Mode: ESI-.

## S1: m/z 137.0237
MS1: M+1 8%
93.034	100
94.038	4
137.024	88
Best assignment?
C7H5O3-; most likely C7H6O3 as [M-H]-. No structure assigned. Elutes at 4.6 min. Collision energy 30.
Candidates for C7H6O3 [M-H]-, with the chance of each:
4-Hydroxybenzoic acid, O=C(O)c1ccc(O)cc1: 0.24
Salicylic acid, O=C(O)c1ccccc1O: 0.15
3-oxocyclohexa-1,4-diene-1-carboxylic acid, O=C1C=CCC(C(=O)O)=C1: 0.03
other: 0.58
Annotated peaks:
m/z 137.024 precursor
m/z 93.034 C6H5O- loss of CO2

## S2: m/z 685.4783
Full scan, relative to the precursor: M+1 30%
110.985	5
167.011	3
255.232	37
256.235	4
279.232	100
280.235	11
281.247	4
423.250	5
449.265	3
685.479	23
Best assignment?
C38H70O8P-; most likely C38H71O8P as [M-H]-. No structure assigned. Class: Glycerophospholipids. Elutes at 4.6 min. Collision energy 30.
Candidates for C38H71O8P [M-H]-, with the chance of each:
CCCCCC=CCC=CCCCCCCCC(=O)OCC(COP(=O)(O)OC)OC(=O)CCCCCCCCCCCCCCC (in silico): 0.13
CCCCCCC=CCCCCCCCC(=O)OCC(COP(=O)(O)OC)OC(=O)CCCCCCCC=CCCCCCCCC: 0.11
CCCCCCCC=CCCCCCCCC(=O)OCC(COP(=O)(O)OC)OC(=O)CCCCCCCC=CCCCCCCC: 0.04
other: 0.72
Annotated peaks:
m/z 685.479 precursor
m/z 423.250 C20H40O7P-
m/z 281.247 C18H33O2-
m/z 279.232 C18H31O2-
m/z 255.232 C16H31O2-
m/z 110.985 CH4O4P-

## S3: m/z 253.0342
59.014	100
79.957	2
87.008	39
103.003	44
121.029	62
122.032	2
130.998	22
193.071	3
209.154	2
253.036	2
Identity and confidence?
Composition C11H9O7-; not identified further. Class: Benzene and substituted derivatives. Elutes at 4.6 min. Collision energy 30.
Annotated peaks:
m/z 253.036 precursor
m/z 130.998 C4H3O5-
m/z 121.029 C7H5O2-
m/z 103.003 C3H3O4-
m/z 87.008 C3H3O3-
m/z 59.014 C2H3O2-

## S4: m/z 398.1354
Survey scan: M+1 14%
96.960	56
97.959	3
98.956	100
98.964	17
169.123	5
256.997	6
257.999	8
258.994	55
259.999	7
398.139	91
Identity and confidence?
No annotation. Elutes at 4.6 min. Collision energy 30.

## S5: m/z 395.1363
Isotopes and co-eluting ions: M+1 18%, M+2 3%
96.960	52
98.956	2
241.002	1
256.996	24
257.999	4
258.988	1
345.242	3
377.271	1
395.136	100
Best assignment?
C16H27O9S-; most likely C16H28O9S as [M-H]-. No structure assigned. Elutes at 4.5 min. Collision energy 30.
Candidates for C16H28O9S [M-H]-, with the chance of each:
C=CC(C)(CCC=C(C)C)OC1OC(CO)C(O)C(OS(=O)(=O)O)C1O (in silico): 0.07
C=CC(C)(CCC=C(C)C)OC1OC(COS(=O)(=O)O)C(O)C(O)C1O (in silico): 0.06
C=CC(C)(CCC=C(C)C)OC1OC(CO)C(OS(=O)(=O)O)C(O)C1O (in silico): 0.04
other: 0.83
Annotated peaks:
m/z 395.136 precursor
m/z 256.996 C6H9O9S-
m/z 96.960 HO4S-

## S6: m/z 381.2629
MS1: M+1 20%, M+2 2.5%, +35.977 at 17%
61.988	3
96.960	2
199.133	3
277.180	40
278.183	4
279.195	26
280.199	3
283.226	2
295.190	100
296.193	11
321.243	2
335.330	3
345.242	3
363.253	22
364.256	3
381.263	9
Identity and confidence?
Composition C22H37O5-; not identified further. Class: Fatty Acyls. Elutes at 4.5 min. Collision energy 30.
Annotated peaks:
m/z 381.263 precursor
m/z 363.253 C22H35O4- loss of H2O
m/z 295.190 C17H27O4- loss of C5H10O
m/z 279.195 C17H27O3-
m/z 277.180 C17H25O3-

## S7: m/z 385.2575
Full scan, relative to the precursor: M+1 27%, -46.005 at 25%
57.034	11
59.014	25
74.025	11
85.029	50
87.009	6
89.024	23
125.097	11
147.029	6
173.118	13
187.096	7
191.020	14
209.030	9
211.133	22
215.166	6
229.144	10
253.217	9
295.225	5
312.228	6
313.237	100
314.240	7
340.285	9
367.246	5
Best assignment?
No annotation. Elutes at 4.6 min. Collision energy 30.

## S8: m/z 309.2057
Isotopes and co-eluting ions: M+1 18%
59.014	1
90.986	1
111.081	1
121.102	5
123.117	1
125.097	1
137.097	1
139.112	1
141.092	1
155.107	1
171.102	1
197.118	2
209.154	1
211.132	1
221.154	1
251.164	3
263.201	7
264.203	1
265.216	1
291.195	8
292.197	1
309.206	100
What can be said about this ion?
Composition C18H29O4-; not identified further. Elutes at 4.6 min. Collision energy 30.
Annotated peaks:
m/z 309.206 precursor
m/z 291.195 C18H27O3- loss of H2O
m/z 265.216 C17H29O2- loss of CO2
m/z 263.201 C17H27O2- loss of CH2O2
m/z 251.164 C15H23O3- loss of C3H6O
m/z 221.154 C14H21O2- loss of C4H8O2
m/z 211.132 C12H19O3- loss of C6H10O
m/z 209.154 C13H21O2-
m/z 197.118 C11H17O3-
m/z 171.102 C9H15O3-
m/z 155.107 C9H15O2-
m/z 141.092 C8H13O2-
m/z 139.112 C9H15O-
m/z 137.097 C9H13O-
m/z 125.097 C8H13O-
m/z 123.117 C9H15-
m/z 121.102 C9H13-
m/z 111.081 C7H11O-
m/z 59.014 C2H3O2-

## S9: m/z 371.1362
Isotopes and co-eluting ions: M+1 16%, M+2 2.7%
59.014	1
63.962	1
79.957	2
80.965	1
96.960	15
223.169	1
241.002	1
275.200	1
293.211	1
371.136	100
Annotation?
C14H27O9S-; most likely C14H28O9S as [M-H]-. No structure assigned. Elutes at 4.6 min. Collision energy 30.
Annotated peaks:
m/z 371.136 precursor
m/z 241.002 C6H9O8S-
m/z 96.960 HO4S-
m/z 80.965 HO3S-
m/z 59.014 C2H3O2-

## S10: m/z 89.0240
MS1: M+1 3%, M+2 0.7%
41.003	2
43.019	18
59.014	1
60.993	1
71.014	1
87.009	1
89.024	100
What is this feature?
Composition C3H5O3-; not identified further. Elutes at 4.6 min. Collision energy 30.
Annotated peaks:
m/z 89.024 precursor
m/z 71.014 C3H3O2- loss of H2O
m/z 60.993 CHO3- loss of C2H4
m/z 43.019 C2H3O- loss of CH2O2
m/z 41.003 C2HO- loss of CH4O2

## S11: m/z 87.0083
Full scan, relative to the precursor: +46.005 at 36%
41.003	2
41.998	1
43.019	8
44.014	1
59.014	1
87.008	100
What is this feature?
Composition C3H3O3-; not identified further. Elutes at 4.6 min. Collision energy 30.
Annotated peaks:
m/z 87.008 precursor
m/z 59.014 C2H3O2- loss of CO
m/z 43.019 C2H3O- loss of CO2
m/z 41.003 C2HO- loss of CH2O2

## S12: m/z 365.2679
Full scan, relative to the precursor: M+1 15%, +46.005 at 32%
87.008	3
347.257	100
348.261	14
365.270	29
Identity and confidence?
C22H37O4-; most likely C22H38O4 as [M-H]-. No structure assigned. Elutes at 4.6 min. Collision energy 30.
Annotated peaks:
m/z 365.270 precursor
m/z 347.257 C22H35O3- loss of H2O

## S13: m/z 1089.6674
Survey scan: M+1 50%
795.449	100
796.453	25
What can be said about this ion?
No confident match or formula. Elutes at 4.5 min. Collision energy 30.

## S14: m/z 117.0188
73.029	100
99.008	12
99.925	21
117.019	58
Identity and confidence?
C4H5O4-; most likely C4H6O4 as [M-H]-. No structure assigned. Elutes at 4.6 min. Collision energy 30.
Candidates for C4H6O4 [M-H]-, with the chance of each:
Succinic acid, O=C(O)CCC(=O)O: 0.38
other: 0.62
Annotated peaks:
m/z 117.019 precursor
m/z 99.008 C4H3O3- loss of H2O
m/z 73.029 C3H5O2- loss of CO2

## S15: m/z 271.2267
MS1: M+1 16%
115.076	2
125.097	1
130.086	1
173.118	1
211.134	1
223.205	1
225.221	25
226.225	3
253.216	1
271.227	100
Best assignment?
Composition C16H31O3-; not identified further. Class: Fatty Acyls. Elutes at 4.5 min. Collision energy 30.
Annotated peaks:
m/z 271.227 precursor
m/z 253.216 C16H29O2- loss of H2O
m/z 225.221 C15H29O- loss of CH2O2
m/z 125.097 C8H13O-
m/z 115.076 C6H11O2-

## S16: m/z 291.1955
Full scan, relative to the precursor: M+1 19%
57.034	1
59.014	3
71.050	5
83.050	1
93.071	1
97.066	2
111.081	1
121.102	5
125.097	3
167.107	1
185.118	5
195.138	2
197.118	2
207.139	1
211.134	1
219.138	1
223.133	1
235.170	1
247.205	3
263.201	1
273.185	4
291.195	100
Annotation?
Composition C18H27O3-; not identified further. Class: Fatty Acyls. Elutes at 4.6 min. Collision energy 30.
Annotated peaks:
m/z 291.195 precursor
m/z 273.185 C18H25O2- loss of H2O
m/z 263.201 C17H27O2- loss of CO
m/z 247.205 C17H27O- loss of CO2
m/z 235.170 C15H23O2- loss of C3H4O
m/z 223.133 C13H19O3- loss of C5H8
m/z 219.138 C14H19O2- loss of C4H8O
m/z 211.134 C12H19O3- loss of C6H8
m/z 207.139 C13H19O2- loss of C5H8O
m/z 197.118 C11H17O3- loss of C7H10
m/z 195.138 C12H19O2- loss of C6H8O
m/z 185.118 C10H17O3-
m/z 167.107 C10H15O2-
m/z 125.097 C8H13O-
m/z 121.102 C9H13-
m/z 111.081 C7H11O-
m/z 97.066 C6H9O-
m/z 93.071 C7H9-
m/z 83.050 C5H7O-
m/z 71.050 C4H7O-
m/z 59.014 C2H3O2-
m/z 57.034 C3H5O-

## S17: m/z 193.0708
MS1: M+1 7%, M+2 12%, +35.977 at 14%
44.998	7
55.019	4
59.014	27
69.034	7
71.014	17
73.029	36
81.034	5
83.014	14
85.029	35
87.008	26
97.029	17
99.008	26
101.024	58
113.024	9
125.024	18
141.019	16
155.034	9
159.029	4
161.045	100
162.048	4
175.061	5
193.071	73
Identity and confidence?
Formula C7H14O6, ion [M-H]-. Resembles Quebrachitol (COC1C(O)C(O)C(O)C(O)C1O) but not peak for peak; possibly an isomer. Regioisomers cannot be ruled out by MS2. Elutes at 4.6 min. Collision energy 30.
Annotated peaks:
m/z 193.071 precursor
m/z 175.061 C7H11O5- loss of H2O
m/z 161.045 C6H9O5- loss of CH4O
m/z 159.029 C6H7O5- loss of CH6O
m/z 141.019 C6H5O4- loss of CH8O2
m/z 125.024 C6H5O3- loss of CH8O3
m/z 113.024 C5H5O3- loss of C2H8O3
m/z 101.024 C4H5O3- loss of C3H8O3
m/z 99.008 C4H3O3- loss of C3H10O3
m/z 97.029 C5H5O2- loss of C2H8O4
m/z 87.008 C3H3O3-
m/z 85.029 C4H5O2-
m/z 83.014 C4H3O2-
m/z 81.034 C5H5O-
m/z 73.029 C3H5O2-
m/z 71.014 C3H3O2-
m/z 69.034 C4H5O-
m/z 59.014 C2H3O2-
m/z 55.019 C3H3O-

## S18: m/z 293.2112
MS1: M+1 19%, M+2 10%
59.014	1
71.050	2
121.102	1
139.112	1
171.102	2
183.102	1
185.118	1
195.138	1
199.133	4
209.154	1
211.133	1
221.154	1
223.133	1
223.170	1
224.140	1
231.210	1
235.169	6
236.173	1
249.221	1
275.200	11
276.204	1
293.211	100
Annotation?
Composition C18H29O3-; not identified further. Elutes at 4.6 min. Collision energy 30.
Annotated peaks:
m/z 293.211 precursor
m/z 275.200 C18H27O2- loss of H2O
m/z 249.221 C17H29O- loss of CO2
m/z 235.169 C15H23O2- loss of C3H6O
m/z 231.210 C17H27- loss of CH2O3
m/z 223.170 C14H23O2- loss of C4H6O
m/z 223.133 C13H19O3- loss of C5H10
m/z 221.154 C14H21O2- loss of C4H8O
m/z 211.133 C12H19O3- loss of C6H10
m/z 209.154 C13H21O2- loss of C5H8O
m/z 199.133 C11H19O3- loss of C7H10
m/z 195.138 C12H19O2- loss of C6H10O
m/z 185.118 C10H17O3-
m/z 183.102 C10H15O3-
m/z 171.102 C9H15O3-
m/z 139.112 C9H15O-
m/z 121.102 C9H13-
m/z 71.050 C4H7O-
m/z 59.014 C2H3O2-

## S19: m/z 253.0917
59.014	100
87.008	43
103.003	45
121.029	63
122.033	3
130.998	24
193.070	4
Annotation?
Composition C9H17O8-; not identified further. Elutes at 4.5 min. Collision energy 30.
Candidates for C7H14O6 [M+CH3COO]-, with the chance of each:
Quebrachitol, COC1C(O)C(O)C(O)C(O)C1O: 0.10
Methyl beta-galactoside, COC1OC(CO)C(O)C(O)C1O: 0.04
other: 0.86
Annotated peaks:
m/z 130.998 C4H3O5-
m/z 121.029 C7H5O2-
m/z 103.003 C3H3O4-
m/z 87.008 C3H3O3-
m/z 59.014 C2H3O2-

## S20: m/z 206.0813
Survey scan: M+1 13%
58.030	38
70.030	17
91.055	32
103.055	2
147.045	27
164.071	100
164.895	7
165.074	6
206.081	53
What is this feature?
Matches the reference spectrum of N-acetylphenylalanine. Formula C11H13NO3, ion [M-H]-, structure CC(=O)NC(Cc1ccccc1)C(=O)O. Belongs to Carboxylic acids and derivatives. Elutes at 4.5 min. Collision energy 30.
Annotated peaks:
m/z 206.081 precursor
m/z 164.071 C9H10NO2- loss of C2H2O
m/z 147.045 C9H7O2- loss of C2H5NO
m/z 91.055 C7H7-
m/z 70.030 C3H4NO-
m/z 58.030 C2H4NO-

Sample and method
Organism: Medicago sativa (alfalfa silage)
Mass spectrometer: Thermo Orbitrap Exploris 120
Study design: Alfalfa silage was prepared with or without a Lactiplantibacillus plantarum BX62 inoculant and analysed by untargeted metabolomics. The study asks whether inoculation changes silage flavonoid content, which is linked to higher milk fat in goats fed the silage.
Material: alfalfa silage
Method: negative mode
Treatment: no inoculation (water spray control)
Sample: sample source: CK Silage; factor: No inoculation
Study: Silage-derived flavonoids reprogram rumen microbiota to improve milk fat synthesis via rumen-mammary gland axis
